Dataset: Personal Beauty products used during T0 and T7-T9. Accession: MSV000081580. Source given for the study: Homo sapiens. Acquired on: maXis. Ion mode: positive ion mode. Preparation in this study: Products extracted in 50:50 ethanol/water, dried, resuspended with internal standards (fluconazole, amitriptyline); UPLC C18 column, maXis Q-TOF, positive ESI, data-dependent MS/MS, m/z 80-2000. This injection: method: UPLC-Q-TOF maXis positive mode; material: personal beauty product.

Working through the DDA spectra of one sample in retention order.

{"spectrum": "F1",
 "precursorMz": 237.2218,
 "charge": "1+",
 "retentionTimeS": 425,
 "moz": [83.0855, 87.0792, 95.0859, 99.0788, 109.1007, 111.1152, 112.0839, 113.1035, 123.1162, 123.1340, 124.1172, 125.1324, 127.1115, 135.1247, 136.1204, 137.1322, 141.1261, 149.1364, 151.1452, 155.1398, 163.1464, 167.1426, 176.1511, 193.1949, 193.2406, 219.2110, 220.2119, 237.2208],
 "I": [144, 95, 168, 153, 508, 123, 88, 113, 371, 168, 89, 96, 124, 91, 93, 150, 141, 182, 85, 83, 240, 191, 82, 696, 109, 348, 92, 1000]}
Ion formula C16H29O+; adduct and structure open. Confidence 1.00.
Peaks: 83.0855 C6H11+; 87.0792 C5H11O+; 95.0859 C7H11+; 109.1007 C8H13+; 123.1162 C9H15+; 125.1324 C9H17+; 127.1115 C8H15O+; 137.1322 C10H17+; 141.1261 C9H17O+; 167.1426 C11H19O+; 193.1949 C14H25+; 219.2110 C16H27+; 237.2208 C16H29O+ (precursor)

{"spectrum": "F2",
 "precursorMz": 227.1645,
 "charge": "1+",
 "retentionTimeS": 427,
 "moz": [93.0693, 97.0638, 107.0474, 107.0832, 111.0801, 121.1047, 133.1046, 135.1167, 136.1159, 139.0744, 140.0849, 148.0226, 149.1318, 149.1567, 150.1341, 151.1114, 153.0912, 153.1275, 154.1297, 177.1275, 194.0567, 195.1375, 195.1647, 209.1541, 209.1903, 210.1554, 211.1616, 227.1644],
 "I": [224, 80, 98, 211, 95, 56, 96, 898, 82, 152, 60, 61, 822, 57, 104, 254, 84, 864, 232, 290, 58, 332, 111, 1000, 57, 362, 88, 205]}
Ion formula C13H23O3+; adduct and structure open. Confidence 1.00.
Peaks: 93.0693 C7H9+; 97.0638 C6H9O+; 111.0801 C7H11O+; 135.1167 C10H15+; 139.0744 C8H11O2+; 149.1318 C11H17+; 151.1114 C10H15O+; 153.0912 C9H13O2+; 153.1275 C10H17O+; 177.1275 C12H17O+; 195.1375 C12H19O2+; 209.1541 C13H21O2+; 227.1644 C13H23O3+ (precursor)

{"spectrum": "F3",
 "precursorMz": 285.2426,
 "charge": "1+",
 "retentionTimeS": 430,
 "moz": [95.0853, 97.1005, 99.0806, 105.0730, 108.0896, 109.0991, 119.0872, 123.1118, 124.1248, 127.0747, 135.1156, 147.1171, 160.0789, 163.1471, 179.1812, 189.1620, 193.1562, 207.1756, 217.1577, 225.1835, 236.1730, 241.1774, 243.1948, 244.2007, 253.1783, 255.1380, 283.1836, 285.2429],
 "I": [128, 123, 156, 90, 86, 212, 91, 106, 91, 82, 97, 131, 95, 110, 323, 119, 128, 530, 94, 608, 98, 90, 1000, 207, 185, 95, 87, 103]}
Ion formula C17H33O3+; adduct and structure open. Confidence 0.94.
Peaks: 95.0853 C7H11+; 97.1005 C7H13+; 99.0806 C6H11O+; 127.0747 C7H11O2+; 135.1156 C10H15+; 147.1171 C11H15+; 189.1620 C14H21+; 207.1756 C14H23O+; 225.1835 C14H25O2+; 243.1948 C14H27O3+; 285.2429 C17H33O3+ (precursor)

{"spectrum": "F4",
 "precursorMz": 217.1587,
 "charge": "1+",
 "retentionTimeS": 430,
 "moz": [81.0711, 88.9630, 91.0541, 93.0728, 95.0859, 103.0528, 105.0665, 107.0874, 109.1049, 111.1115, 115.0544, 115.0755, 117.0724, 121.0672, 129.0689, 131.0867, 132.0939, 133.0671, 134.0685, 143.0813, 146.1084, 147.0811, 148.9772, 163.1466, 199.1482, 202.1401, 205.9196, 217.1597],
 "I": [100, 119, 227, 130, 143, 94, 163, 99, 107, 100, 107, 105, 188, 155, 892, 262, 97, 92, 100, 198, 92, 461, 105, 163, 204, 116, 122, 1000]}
Ion formula C15H21O+; adduct and structure open. Confidence 1.00.
Peaks: 81.0711 C6H9+; 91.0541 C7H7+; 95.0859 C7H11+; 103.0528 C8H7+; 115.0544 C9H7+; 129.0689 C10H9+; 131.0867 C10H11+; 147.0811 C10H11O+; 163.1466 C12H19+; 199.1482 C15H19+; 217.1597 C15H21O+ (precursor)

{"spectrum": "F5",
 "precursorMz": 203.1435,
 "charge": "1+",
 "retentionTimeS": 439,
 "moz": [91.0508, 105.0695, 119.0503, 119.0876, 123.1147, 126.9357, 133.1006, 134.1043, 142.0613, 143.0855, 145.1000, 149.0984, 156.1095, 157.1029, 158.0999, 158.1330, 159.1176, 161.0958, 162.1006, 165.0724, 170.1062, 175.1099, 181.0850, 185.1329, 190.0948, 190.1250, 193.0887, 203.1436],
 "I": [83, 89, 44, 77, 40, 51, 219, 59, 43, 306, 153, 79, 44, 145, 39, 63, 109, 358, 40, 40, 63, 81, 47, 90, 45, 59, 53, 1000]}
Ion formula C14H19O+; adduct and structure open. Confidence 0.97.
Peaks: 105.0695 C8H9+; 119.0503 C8H7O+; 133.1006 C10H13+; 143.0855 C11H11+; 145.1000 C11H13+; 159.1176 C12H15+; 161.0958 C11H13O+; 185.1329 C14H17+; 203.1436 C14H19O+ (precursor)
